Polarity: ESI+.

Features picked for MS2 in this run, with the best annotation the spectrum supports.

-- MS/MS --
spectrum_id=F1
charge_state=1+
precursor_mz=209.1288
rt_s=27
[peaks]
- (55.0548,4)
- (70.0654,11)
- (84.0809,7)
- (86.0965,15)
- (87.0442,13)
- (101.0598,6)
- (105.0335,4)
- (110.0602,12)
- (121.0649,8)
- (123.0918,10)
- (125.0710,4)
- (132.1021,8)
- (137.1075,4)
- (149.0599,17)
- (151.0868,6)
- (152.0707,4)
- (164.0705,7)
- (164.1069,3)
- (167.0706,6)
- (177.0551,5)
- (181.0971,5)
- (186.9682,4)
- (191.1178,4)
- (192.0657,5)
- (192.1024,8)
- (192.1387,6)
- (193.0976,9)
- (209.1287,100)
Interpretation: Best ion formula, uncertain: C11H17N2O2+.
Annotated peaks: 209.1287 precursor; 193.0976 C10H13N2O2+ (loss of CH4); 192.1024 C11H14NO2+ (loss of NH3); 191.1178 C11H15N2O+ (loss of H2O); 181.0971 C9H13N2O2+ (loss of C2H4); 164.1069 C10H14NO+ (loss of CH3NO); 164.0705 C9H10NO2+ (loss of C2H7N); 152.0707 C8H10NO2+ (loss of C3H7N); 151.0868 C8H11N2O+ (loss of C3H6O); 149.0599 C9H9O2+ (loss of C2H8N2); 137.1075 C8H13N2+ (loss of C3H4O2); 132.1021 C6H14NO2+ (loss of C5H3N); 125.0710 C6H9N2O+ (loss of C5H8O); 123.0918 C7H11N2+ (loss of C4H6O2); 121.0649 C8H9O+ (loss of C3H8N2O); 110.0602 C6H8NO+ (loss of C5H9NO); 105.0335 C7H5O+; 101.0598 C5H9O2+; 87.0442 C4H7O2+; 86.0965 C5H12N+; 84.0809 C5H10N+; 70.0654 C4H8N+; 55.0548 C4H7+

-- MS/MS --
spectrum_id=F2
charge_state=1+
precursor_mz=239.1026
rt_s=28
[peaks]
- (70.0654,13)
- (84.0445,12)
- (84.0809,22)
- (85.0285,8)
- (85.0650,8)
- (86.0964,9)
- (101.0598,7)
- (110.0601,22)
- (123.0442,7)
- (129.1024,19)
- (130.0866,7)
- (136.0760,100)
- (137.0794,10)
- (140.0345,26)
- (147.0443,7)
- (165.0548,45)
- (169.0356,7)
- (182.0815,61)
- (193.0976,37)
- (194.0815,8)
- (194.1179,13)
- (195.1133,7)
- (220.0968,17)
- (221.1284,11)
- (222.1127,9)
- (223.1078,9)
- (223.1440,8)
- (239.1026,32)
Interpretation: C11H14N2O4, [M+H]+: Gly-Tyr or an isomer (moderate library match). OC(=O)C(Cc1ccc(O)cc1)N=C(O)CN. Class: Carboxylic acids and derivatives.
Annotated peaks: 239.1026 precursor; 194.0815 C10H12NO3+ (loss of CH3NO); 193.0976 C10H13N2O2+ (loss of CH2O2); 182.0815 C9H12NO3+ (loss of C2H3NO); 165.0548 C9H9O3+ (loss of C2H6N2O); 147.0443 C9H7O2+ (loss of C2H8N2O2); 140.0345 C6H6NO3+ (loss of C5H9NO); 136.0760 C8H10NO+; 130.0866 C6H12NO2+; 123.0442 C7H7O2+; 86.0964 C5H12N+; 84.0809 C5H10N+; 70.0654 C4H8N+

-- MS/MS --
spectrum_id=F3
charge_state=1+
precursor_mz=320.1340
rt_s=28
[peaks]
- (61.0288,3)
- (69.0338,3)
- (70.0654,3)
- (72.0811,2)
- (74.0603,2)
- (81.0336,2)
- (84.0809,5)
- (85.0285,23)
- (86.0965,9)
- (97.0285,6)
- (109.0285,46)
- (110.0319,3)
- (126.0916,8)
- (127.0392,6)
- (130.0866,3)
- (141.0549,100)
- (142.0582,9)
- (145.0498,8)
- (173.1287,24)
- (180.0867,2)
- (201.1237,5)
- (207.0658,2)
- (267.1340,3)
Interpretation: C13H22NO8+; most likely C13H18O8 as [M+NH4]+. No structure assigned. Class: Organooxygen compounds.
Ranked candidates for C13H18O8 [M+NH4]+: Methoxybenzenediol + O-Hex, COc1cc(O)ccc1OC1OC(CO)C(O)C(O)C1O: 26%; COc1cc(O)cc(OC2OC(CO)C(O)C(O)C2O)c1: 13%; Tachioside, COc1cc(OC2OC(CO)C(O)C(O)C2O)ccc1O: 12%; COc1ccc(O)c(OC2OC(CO)C(O)C(O)C2O)c1: 7%; COc1c(O)cccc1OC1OC(CO)C(O)C(O)C1O: 6%; not listed: 36%
Annotated peaks: 145.0498 C6H9O4+; 141.0549 C7H9O3+; 127.0392 C6H7O3+; 109.0285 C6H5O2+; 97.0285 C5H5O2+; 85.0285 C4H5O2+

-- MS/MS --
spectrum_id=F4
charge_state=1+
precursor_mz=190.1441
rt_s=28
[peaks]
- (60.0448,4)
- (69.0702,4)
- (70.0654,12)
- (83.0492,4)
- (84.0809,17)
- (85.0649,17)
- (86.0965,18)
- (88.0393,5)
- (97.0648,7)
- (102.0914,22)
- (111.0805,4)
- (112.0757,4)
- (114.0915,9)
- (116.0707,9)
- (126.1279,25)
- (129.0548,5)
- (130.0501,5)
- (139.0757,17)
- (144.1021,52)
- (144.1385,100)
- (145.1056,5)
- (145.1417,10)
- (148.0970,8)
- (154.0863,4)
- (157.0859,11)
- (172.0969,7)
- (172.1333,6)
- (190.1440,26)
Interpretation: C9H20NO3+; most likely C9H19NO3 as [M+H]+. No structure assigned. Class: Carboxylic acids and derivatives.
Annotated peaks: 190.1440 precursor; 172.1333 C9H18NO2+ (loss of H2O); 148.0970 C6H14NO3+ (loss of C3H6); 144.1385 C8H18NO+ (loss of CH2O2); 144.1021 C7H14NO2+ (loss of C2H6O); 126.1279 C8H16N+ (loss of CH2O2 + H2O); 116.0707 C5H10NO2+ (loss of C4H10O); 114.0915 C6H12NO+ (loss of C3H8O2); 112.0757 C6H10NO+ (loss of C3H10O2); 111.0805 C7H11O+ (loss of C2H9NO2); 102.0914 C5H12NO+ (loss of C4H8O2); 97.0648 C6H9O+ (loss of C3H11NO2); 88.0393 C3H6NO2+; 86.0965 C5H12N+; 85.0649 C5H9O+; 84.0809 C5H10N+; 70.0654 C4H8N+

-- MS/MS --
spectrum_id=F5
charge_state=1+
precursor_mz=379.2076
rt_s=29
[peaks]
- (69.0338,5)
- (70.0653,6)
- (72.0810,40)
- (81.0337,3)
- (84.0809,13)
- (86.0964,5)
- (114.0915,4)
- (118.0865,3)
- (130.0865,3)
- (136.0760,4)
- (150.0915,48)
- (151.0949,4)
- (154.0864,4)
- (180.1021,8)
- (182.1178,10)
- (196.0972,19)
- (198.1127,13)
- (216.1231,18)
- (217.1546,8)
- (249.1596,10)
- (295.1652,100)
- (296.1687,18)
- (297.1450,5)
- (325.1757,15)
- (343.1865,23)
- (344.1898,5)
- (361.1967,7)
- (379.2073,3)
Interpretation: C16H31N2O8+; most likely C16H30N2O8 as [M+H]+. No structure assigned.
Ranked candidates for C16H30N2O8 [M+H]+: CC(C)C(NC(=O)C(NCC(=O)C(O)C(O)C(O)CO)C(C)C)C(=O)O (in silico): 12%; CC(C)C(NC(=O)C(NCC1(O)OC(CO)C(O)C1O)C(C)C)C(=O)O (in silico): 4%; not listed: 84%
Annotated peaks: 379.2073 precursor; 361.1967 C16H29N2O7+ (loss of H2O); 343.1865 C16H27N2O6+ (loss of 2 H2O); 325.1757 C16H25N2O5+ (loss of 3 H2O); 297.1450 C14H21N2O5+ (loss of C2H10O3); 295.1652 C15H23N2O4+ (loss of CH8O4); 249.1596 C14H21N2O2+; 217.1546 C10H21N2O3+; 216.1231 C10H18NO4+; 198.1127 C10H16NO3+; 196.0972 C10H14NO3+; 182.1178 C10H16NO2+; 180.1021 C10H14NO2+; 150.0915 C9H12NO+; 136.0760 C8H10NO+; 114.0915 C6H12NO+; 86.0964 C5H12N+; 84.0809 C5H10N+; 72.0810 C4H10N+; 70.0653 C4H8N+; 69.0338 C4H5O+

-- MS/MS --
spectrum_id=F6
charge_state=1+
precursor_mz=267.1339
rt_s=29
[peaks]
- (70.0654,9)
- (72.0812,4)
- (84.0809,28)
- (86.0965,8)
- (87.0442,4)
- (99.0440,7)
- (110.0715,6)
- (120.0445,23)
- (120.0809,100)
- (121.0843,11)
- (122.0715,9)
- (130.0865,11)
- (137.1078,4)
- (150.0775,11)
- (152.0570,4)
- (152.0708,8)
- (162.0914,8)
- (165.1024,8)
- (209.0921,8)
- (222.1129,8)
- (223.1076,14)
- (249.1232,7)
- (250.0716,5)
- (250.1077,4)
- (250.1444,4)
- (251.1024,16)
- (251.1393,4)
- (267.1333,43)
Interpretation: C13H19N2O4+; most likely C13H18N2O4 as [M+H]+. No structure assigned.
Annotated peaks: 267.1333 precursor; 251.1024 C12H15N2O4+ (loss of CH4); 250.1077 C13H16NO4+ (loss of NH3); 249.1232 C13H17N2O3+ (loss of H2O); 223.1076 C11H15N2O3+ (loss of C2H4O); 222.1129 C12H16NO3+ (loss of CH3NO); 209.0921 C10H13N2O3+ (loss of C3H6O); 165.1024 C9H13N2O+; 162.0914 C10H12NO+; 152.0708 C8H10NO2+; 137.1078 C8H13N2+; 130.0865 C6H12NO2+; 120.0809 C8H10N+; 120.0445 C7H6NO+; 99.0440 C5H7O2+; 87.0442 C4H7O2+; 86.0965 C5H12N+; 84.0809 C5H10N+; 72.0812 C4H10N+; 70.0654 C4H8N+

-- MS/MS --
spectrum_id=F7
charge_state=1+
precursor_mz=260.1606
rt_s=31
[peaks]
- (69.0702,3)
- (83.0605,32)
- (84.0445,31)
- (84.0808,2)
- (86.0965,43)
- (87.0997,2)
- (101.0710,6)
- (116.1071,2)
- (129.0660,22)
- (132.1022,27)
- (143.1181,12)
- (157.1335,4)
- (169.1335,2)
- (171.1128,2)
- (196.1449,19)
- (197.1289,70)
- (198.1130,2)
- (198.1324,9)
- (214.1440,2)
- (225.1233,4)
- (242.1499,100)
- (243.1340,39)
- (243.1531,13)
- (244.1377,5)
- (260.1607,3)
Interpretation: C11H22N3O4+; most likely C11H21N3O4 as [M+H]+. No structure assigned.
Ranked candidates for C11H21N3O4 [M+H]+: Gln-Ile, CCC(C)C(NC(=O)C(N)CCC(N)=O)C(=O)O: 10%; Gln-Leu, CC(C)CC(NC(=O)C(N)CCC(N)=O)C(=O)O: 6%; not listed: 84%
Annotated peaks: 260.1607 precursor; 243.1340 C11H19N2O4+ (loss of NH3); 242.1499 C11H20N3O3+ (loss of H2O); 225.1233 C11H17N2O3+ (loss of H2O + NH3); 197.1289 C10H17N2O2+ (loss of CH5NO2); 196.1449 C10H18N3O+ (loss of CH2O2 + H2O); 143.1181 C7H15N2O+; 132.1022 C6H14NO2+; 129.0660 C5H9N2O2+; 101.0710 C4H9N2O+; 86.0965 C5H12N+; 84.0445 C4H6NO+; 83.0605 C4H7N2+

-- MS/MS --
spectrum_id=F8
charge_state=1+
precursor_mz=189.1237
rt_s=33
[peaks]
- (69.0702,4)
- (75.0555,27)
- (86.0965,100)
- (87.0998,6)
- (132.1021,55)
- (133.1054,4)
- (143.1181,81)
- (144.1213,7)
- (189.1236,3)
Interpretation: C8H17N2O3+; most likely C8H16N2O3 as [M+H]+. No structure assigned. Class: Carboxylic acids and derivatives.
Ranked candidates for C8H16N2O3 [M+H]+: Gly-Ile, CCC(C)C(NC(=O)CN)C(=O)O: 15%; Gly-Leu, CC(C)CC(NC(=O)CN)C(=O)O: 12%; not listed: 73%
Annotated peaks: 189.1236 precursor; 143.1181 C7H15N2O+ (loss of CH2O2); 132.1021 C6H14NO2+ (loss of C2H3NO); 86.0965 C5H12N+; 75.0555 C2H7N2O+; 69.0702 C5H9+

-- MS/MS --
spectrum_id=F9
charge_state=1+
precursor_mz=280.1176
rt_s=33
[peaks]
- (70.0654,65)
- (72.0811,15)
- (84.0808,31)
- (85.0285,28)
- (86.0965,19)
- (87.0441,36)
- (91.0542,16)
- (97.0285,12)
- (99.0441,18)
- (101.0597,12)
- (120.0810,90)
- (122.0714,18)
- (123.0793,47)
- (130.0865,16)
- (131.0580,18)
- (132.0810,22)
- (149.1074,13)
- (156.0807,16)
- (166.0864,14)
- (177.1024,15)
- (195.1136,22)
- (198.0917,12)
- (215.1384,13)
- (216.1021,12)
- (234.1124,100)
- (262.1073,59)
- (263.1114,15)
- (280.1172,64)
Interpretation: The ion is C14H18NO5+.
Annotated peaks: 280.1172 precursor; 262.1073 C14H16NO4+ (loss of H2O); 234.1124 C13H16NO3+ (loss of CH2O2); 216.1021 C13H14NO2+ (loss of CH2O2 + H2O); 198.0917 C13H12NO+ (loss of CH6O4); 166.0864 C9H12NO2+; 156.0807 C11H10N+; 132.0810 C9H10N+; 130.0865 C6H12NO2+; 120.0810 C8H10N+; 101.0597 C5H9O2+; 99.0441 C5H7O2+; 97.0285 C5H5O2+; 91.0542 C7H7+; 87.0441 C4H7O2+; 86.0965 C5H12N+; 85.0285 C4H5O2+; 84.0808 C5H10N+; 72.0811 C4H10N+; 70.0654 C4H8N+

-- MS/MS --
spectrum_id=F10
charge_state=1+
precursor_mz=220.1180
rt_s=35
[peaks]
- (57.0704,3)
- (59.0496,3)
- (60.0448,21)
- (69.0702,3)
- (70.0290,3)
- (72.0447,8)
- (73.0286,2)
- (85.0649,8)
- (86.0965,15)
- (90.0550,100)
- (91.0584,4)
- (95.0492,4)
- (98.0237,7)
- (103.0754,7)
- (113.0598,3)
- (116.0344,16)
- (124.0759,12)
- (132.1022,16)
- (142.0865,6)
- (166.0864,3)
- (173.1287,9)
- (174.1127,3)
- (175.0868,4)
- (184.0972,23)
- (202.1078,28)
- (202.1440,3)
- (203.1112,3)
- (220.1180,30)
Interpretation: Tentative: pantothenic acid (C9H17NO5, [M+H]+), CC(C)(CO)C(O)C(=O)NCCC(=O)O, or a close isomer. Class: Organic oxygen compounds > Organooxygen compounds.
Annotated peaks: 220.1180 precursor; 202.1078 C9H16NO4+ (loss of H2O); 184.0972 C9H14NO3+ (loss of 2 H2O); 174.1127 C8H16NO3+ (loss of CH2O2); 166.0864 C9H12NO2+ (loss of 3 H2O); 142.0865 C7H12NO2+ (loss of C2H6O3); 124.0759 C7H10NO+ (loss of C2H8O4); 116.0344 C4H6NO3+; 113.0598 C6H9O2+; 103.0754 C5H11O2+; 98.0237 C4H4NO2+; 95.0492 C6H7O+; 90.0550 C3H8NO2+; 86.0965 C5H12N+; 85.0649 C5H9O+; 73.0286 C3H5O2+; 72.0447 C3H6NO+; 70.0290 C3H4NO+; 69.0702 C5H9+; 59.0496 C3H7O+; 57.0704 C4H9+

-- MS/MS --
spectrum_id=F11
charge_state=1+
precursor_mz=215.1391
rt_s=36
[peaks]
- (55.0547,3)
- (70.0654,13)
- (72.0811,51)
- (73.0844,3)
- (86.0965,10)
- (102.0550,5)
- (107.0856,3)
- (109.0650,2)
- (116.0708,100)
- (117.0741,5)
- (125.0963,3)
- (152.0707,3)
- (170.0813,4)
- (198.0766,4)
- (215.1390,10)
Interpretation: Putatively Valylproline (C10H18N2O3, [M+H]+): OC(=O)C1CCCN1C(=O)C(N)C(C)C Regioisomers cannot be ruled out by MS2.
Annotated peaks: 215.1390 precursor; 170.0813 C8H12NO3+ (loss of C2H7N); 116.0708 C5H10NO2+ (*N1CCCC1C(=O)O); 86.0965 C5H12N+; 72.0811 C4H10N+ valine immonium; 70.0654 C4H8N+ pyrrolinium (proline/pyrrolidine immonium); 55.0547 C4H7+

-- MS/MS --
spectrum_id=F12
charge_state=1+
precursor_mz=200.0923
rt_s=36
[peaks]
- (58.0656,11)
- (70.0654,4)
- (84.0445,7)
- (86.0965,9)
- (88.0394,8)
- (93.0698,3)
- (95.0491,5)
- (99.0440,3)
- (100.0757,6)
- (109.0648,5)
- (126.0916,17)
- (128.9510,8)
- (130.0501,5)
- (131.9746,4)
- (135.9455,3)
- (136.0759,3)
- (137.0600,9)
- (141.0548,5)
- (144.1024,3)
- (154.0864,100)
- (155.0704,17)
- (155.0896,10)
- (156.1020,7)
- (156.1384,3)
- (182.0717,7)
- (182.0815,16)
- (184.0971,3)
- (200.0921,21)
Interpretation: The ion is C9H14NO4+.
Annotated peaks: 200.0921 precursor; 182.0815 C9H12NO3+ (loss of H2O); 156.1020 C8H14NO2+ (loss of CO2); 155.0704 C8H11O3+ (loss of CH3NO); 154.0864 C8H12NO2+ (loss of CH2O2); 141.0548 C7H9O3+ (loss of C2H5NO); 137.0600 C8H9O2+ (loss of CH5NO2); 130.0501 C5H8NO3+ (loss of C4H6O); 126.0916 C7H12NO+ (loss of C2H2O3); 109.0648 C7H9O+ (loss of C2H5NO3); 100.0757 C5H10NO+; 95.0491 C6H7O+; 88.0394 C3H6NO2+; 86.0965 C5H12N+; 84.0445 C4H6NO+; 58.0656 C3H8N+

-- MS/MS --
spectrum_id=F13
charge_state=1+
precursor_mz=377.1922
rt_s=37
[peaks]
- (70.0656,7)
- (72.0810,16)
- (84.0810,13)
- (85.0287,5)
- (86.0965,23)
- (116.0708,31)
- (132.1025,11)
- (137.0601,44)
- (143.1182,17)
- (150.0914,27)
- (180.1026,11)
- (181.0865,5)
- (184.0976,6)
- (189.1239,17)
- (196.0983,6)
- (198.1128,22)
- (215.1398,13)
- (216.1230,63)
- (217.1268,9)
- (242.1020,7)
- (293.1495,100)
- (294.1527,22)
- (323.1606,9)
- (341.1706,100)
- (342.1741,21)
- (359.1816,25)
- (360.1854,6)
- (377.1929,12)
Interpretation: C16H29N2O8+; most likely C16H28N2O8 as [M+H]+. No structure assigned. Class: Carboxylic acids and derivatives.
Ranked candidates for C16H28N2O8 [M+H]+: CC(C)C(NCC(=O)C(O)C(O)C(O)CO)C(=O)N1CCCC1C(=O)O (in silico): 9%; CC(C)C(NCC1(O)OC(CO)C(O)C1O)C(=O)N1CCCC1C(=O)O (in silico): 5%; not listed: 86%
Annotated peaks: 377.1929 precursor; 359.1816 C16H27N2O7+ (loss of H2O); 341.1706 C16H25N2O6+ (loss of 2 H2O); 323.1606 C16H23N2O5+ (loss of 3 H2O); 293.1495 C15H21N2O4+ (loss of CH8O4); 242.1020 C11H16NO5+; 216.1230 C10H18NO4+; 215.1398 C10H19N2O3+; 198.1128 C10H16NO3+; 189.1239 C8H17N2O3+; 184.0976 C9H14NO3+; 181.0865 C10H13O3+; 180.1026 C10H14NO2+; 150.0914 C9H12NO+; 143.1182 C7H15N2O+; 137.0601 C8H9O2+; 132.1025 C6H14NO2+; 116.0708 C5H10NO2+; 86.0965 C5H12N+; 85.0287 C4H5O2+; 84.0810 C5H10N+; 72.0810 C4H10N+; 70.0656 C4H8N+

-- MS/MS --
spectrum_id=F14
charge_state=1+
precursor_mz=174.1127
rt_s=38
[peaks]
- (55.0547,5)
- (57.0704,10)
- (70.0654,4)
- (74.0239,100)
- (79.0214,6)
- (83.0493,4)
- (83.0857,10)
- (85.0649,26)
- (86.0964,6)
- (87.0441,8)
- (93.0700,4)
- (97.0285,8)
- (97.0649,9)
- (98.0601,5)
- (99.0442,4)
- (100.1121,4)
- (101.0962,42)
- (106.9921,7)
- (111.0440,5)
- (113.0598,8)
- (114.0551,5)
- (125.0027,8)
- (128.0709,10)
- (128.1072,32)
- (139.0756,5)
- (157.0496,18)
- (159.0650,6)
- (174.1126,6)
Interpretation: C8H16NO3+; most likely C8H15NO3 as [M+H]+. No structure assigned. Class: Carboxylic acids and derivatives.
Ranked candidates for C8H15NO3 [M+H]+: 2-amino-4-oxooctanoic acid, CCCCC(=O)CC(N)C(=O)O: 13%; CC(C)CC(=O)CC(N)C(=O)O (in silico): 5%; not listed: 82%
Annotated peaks: 174.1126 precursor; 139.0756 C8H11O2+ (loss of H2O + NH3); 128.1072 C7H14NO+ (loss of CH2O2); 128.0709 C6H10NO2+ (loss of C2H6O); 114.0551 C5H8NO2+ (loss of C3H8O); 113.0598 C6H9O2+ (loss of C2H7NO); 111.0440 C6H7O2+ (loss of C2H9NO); 101.0962 C6H13O+ (loss of C2H3NO2); 100.1121 C6H14N+ (loss of C2H2O3); 99.0442 C5H7O2+ (loss of C3H9NO); 98.0601 C5H8NO+ (loss of C3H8O2); 97.0649 C6H9O+ (loss of C2H7NO2); 97.0285 C5H5O2+ (loss of C3H11NO); 87.0441 C4H7O2+ (loss of C4H9NO); 86.0964 C5H12N+ (loss of C3H4O3); 85.0649 C5H9O+ (loss of C3H7NO2); 83.0857 C6H11+ (loss of C2H5NO3); 83.0493 C5H7O+ (loss of C3H9NO2); 74.0239 C2H4NO2+; 70.0654 C4H8N+; 57.0704 C4H9+; 55.0547 C4H7+

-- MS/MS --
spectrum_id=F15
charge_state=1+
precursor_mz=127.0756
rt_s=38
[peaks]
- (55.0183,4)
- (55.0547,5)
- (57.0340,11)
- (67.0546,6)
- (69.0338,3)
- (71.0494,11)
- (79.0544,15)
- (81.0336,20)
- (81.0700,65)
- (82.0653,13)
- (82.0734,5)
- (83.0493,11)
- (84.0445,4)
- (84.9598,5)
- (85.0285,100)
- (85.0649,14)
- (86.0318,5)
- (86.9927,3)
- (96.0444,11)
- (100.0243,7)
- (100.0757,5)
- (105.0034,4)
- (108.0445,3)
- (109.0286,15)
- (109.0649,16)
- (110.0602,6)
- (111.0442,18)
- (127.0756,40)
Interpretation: The ion is C7H11O2+.
Annotated peaks: 127.0756 precursor; 111.0442 C6H7O2+ (loss of CH4); 109.0649 C7H9O+ (loss of H2O); 85.0649 C5H9O+ (loss of C2H2O); 85.0285 C4H5O2+ (loss of C3H6); 83.0493 C5H7O+ (loss of C2H4O); 81.0700 C6H9+ (loss of CH2O2); 81.0336 C5H5O+ (loss of C2H6O); 79.0544 C6H7+ (loss of CH4O2); 71.0494 C4H7O+ (loss of C3H4O); 67.0546 C5H7+ (loss of C2H4O2); 57.0340 C3H5O+ (loss of C4H6O); 55.0547 C4H7+ (loss of C3H4O2); 55.0183 C3H3O+ (loss of C4H8O)

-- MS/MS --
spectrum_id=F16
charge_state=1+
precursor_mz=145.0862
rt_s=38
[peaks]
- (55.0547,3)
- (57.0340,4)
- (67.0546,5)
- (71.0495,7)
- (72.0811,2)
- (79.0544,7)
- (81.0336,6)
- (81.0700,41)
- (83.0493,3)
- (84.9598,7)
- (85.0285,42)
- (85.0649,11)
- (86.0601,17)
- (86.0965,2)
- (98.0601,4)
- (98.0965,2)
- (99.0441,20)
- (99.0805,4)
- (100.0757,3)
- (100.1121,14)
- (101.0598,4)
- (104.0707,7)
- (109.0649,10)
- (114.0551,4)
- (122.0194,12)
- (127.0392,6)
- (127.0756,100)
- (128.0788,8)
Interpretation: C7H13O3+; most likely C7H12O3 as [M+H]+. No structure assigned.
Ranked candidates for C7H12O3 [M+H]+: 3-(oxolan-2-yl)propanoic acid, O=C(O)CCC1CCCO1: 6%; 5-(2-hydroxypropyl)oxolan-2-one, CC(O)CC1CCC(=O)O1: 4%; not listed: 90%
Annotated peaks: 127.0756 C7H11O2+ (loss of H2O); 109.0649 C7H9O+ (loss of 2 H2O); 99.0441 C5H7O2+ (loss of C2H6O); 85.0649 C5H9O+ (loss of C2H4O2); 85.0285 C4H5O2+ (loss of C3H8O); 81.0700 C6H9+ (loss of CH2O2 + H2O); 81.0336 C5H5O+ (loss of C2H8O2); 79.0544 C6H7+ (loss of CH6O3); 71.0495 C4H7O+ (loss of C3H6O2); 67.0546 C5H7+ (loss of C2H6O3)

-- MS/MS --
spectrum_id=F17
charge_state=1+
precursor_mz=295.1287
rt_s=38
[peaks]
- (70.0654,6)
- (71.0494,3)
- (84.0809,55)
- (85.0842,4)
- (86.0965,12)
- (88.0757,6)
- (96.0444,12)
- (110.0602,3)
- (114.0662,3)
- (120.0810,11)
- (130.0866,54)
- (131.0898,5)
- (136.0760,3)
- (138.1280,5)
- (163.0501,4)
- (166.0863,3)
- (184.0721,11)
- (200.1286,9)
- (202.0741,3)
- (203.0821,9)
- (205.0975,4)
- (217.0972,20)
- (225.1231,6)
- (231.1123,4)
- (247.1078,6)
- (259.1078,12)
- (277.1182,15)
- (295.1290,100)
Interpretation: C14H19N2O5+; most likely C14H18N2O5 as [M+H]+. No structure assigned.
Ranked candidates for C14H18N2O5 [M+H]+: Chicamycin A, COc1cc2c(cc1O)NC(OC)C1CC(O)CN1C2=O: 5%; Glutamylphenylalanine, NC(CCC(=O)NC(Cc1ccccc1)C(=O)O)C(=O)O: 4%; Aspartame, COC(=O)C(Cc1ccccc1)NC(=O)C(N)CC(=O)O: 4%; not listed: 87%
Annotated peaks: 295.1290 precursor; 277.1182 C14H17N2O4+ (loss of H2O); 259.1078 C14H15N2O3+ (loss of 2 H2O); 247.1078 C13H15N2O3+ (loss of CH4O2); 231.1123 C13H15N2O2+ (loss of CH2O2 + H2O); 225.1231 C11H17N2O3+ (loss of C3H2O2); 217.0972 C12H13N2O2+ (loss of C2H6O3); 205.0975 C11H13N2O2+ (loss of C3H6O3); 203.0821 C11H11N2O2+ (loss of C3H8O3); 166.0863 C9H12NO2+; 163.0501 C8H7N2O2+; 138.1280 C9H16N+; 136.0760 C8H10NO+; 130.0866 C6H12NO2+; 120.0810 C8H10N+; 110.0602 C6H8NO+; 96.0444 C5H6NO+; 88.0757 C4H10NO+; 86.0965 C5H12N+; 84.0809 C5H10N+; 71.0494 C4H7O+; 70.0654 C4H8N+

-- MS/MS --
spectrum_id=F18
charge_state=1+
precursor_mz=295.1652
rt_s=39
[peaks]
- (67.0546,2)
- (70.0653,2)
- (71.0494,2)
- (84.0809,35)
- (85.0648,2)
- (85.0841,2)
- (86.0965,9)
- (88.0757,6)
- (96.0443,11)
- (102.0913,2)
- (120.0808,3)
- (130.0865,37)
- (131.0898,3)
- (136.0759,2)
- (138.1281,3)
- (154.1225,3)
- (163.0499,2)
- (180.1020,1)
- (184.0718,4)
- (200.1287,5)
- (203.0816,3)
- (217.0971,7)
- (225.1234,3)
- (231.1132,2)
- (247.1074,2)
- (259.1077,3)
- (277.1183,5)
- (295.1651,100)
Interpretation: The ion is C15H23N2O4+. Class: Carboxylic acids and derivatives.
Annotated peaks: 295.1651 precursor; 247.1074 C13H15N2O3+ (loss of C2H8O); 231.1132 C13H15N2O2+ (loss of C2H8O2); 225.1234 C11H17N2O3+ (loss of C4H6O); 217.0971 C12H13N2O2+ (loss of C3H10O2); 200.1287 C10H18NO3+ (loss of C5H5NO); 163.0499 C8H7N2O2+; 154.1225 C9H16NO+; 138.1281 C9H16N+; 136.0759 C8H10NO+; 130.0865 C6H12NO2+; 120.0808 C8H10N+; 102.0913 C5H12NO+; 96.0443 C5H6NO+; 88.0757 C4H10NO+; 86.0965 C5H12N+; 85.0648 C5H9O+; 84.0809 C5H10N+; 71.0494 C4H7O+; 70.0653 C4H8N+; 67.0546 C5H7+

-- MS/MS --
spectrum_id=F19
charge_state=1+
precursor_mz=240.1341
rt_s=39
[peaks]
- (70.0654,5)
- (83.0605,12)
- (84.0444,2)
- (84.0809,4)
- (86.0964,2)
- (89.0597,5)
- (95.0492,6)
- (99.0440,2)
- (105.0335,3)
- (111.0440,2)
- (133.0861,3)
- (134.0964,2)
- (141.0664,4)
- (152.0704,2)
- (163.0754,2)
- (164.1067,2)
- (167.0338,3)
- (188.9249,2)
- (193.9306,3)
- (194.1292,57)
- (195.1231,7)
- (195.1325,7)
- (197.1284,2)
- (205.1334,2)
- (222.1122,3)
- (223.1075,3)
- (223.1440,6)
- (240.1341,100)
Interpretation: C11H18N3O3+; most likely C11H17N3O3 as [M+H]+. No structure assigned. Class: Carboxylic acids and derivatives.
Annotated peaks: 240.1341 precursor; 223.1075 C11H15N2O3+ (loss of NH3); 197.1284 C10H17N2O2+ (loss of HNCO); 194.1292 C10H16N3O+ (loss of CH2O2); 152.0704 C8H10NO2+ (loss of C3H8N2O); 141.0664 C6H9N2O2+ (loss of C5H9NO); 134.0964 C9H12N+; 105.0335 C7H5O+; 99.0440 C5H7O2+; 95.0492 C6H7O+; 84.0809 C5H10N+; 84.0444 C4H6NO+; 83.0605 C4H7N2+; 70.0654 C4H8N+

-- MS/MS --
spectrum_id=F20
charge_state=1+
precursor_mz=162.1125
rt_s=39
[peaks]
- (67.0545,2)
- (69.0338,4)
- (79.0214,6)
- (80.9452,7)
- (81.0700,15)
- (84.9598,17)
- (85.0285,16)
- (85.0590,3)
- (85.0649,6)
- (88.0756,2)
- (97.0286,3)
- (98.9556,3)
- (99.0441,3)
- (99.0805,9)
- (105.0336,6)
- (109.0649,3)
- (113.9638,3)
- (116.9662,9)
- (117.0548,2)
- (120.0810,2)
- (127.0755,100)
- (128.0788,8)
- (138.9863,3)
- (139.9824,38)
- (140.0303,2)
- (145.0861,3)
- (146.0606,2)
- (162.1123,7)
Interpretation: C7H16NO3+; most likely C7H12O3 as [M+NH4]+. No structure assigned.
Annotated peaks: 162.1123 precursor; 127.0755 C7H11O2+ (loss of H2O + NH3); 99.0805 C6H11O+ (loss of CH5NO2); 85.0649 C5H9O+ (loss of C2H7NO2); 85.0285 C4H5O2+ (loss of C3H11NO); 81.0700 C6H9+ (loss of CH7NO3); 69.0338 C4H5O+ (loss of C3H11NO2)

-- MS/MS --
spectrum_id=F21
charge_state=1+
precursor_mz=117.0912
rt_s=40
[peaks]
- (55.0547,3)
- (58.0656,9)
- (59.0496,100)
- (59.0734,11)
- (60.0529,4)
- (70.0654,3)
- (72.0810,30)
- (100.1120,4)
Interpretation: The ion is C6H13O2+.
Annotated peaks: 59.0496 C3H7O+ (loss of C3H6O)

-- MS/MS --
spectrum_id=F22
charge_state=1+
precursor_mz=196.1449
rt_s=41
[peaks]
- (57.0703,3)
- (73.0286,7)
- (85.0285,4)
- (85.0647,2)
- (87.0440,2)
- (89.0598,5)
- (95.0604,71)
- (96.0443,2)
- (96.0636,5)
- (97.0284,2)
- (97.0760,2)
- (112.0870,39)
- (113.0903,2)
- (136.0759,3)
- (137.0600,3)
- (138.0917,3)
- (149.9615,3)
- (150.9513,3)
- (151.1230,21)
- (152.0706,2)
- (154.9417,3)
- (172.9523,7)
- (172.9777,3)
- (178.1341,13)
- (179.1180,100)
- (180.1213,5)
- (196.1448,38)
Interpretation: C10H18N3O+; most likely C10H17N3O as [M+H]+. No structure assigned. Class: Fatty Acyls.
Annotated peaks: 196.1448 precursor; 179.1180 C10H15N2O+ (loss of NH3); 178.1341 C10H16N3+ (loss of H2O); 151.1230 C9H15N2+ (loss of CH3NO); 112.0870 C5H10N3+ (loss of C5H8O); 95.0604 C5H7N2+
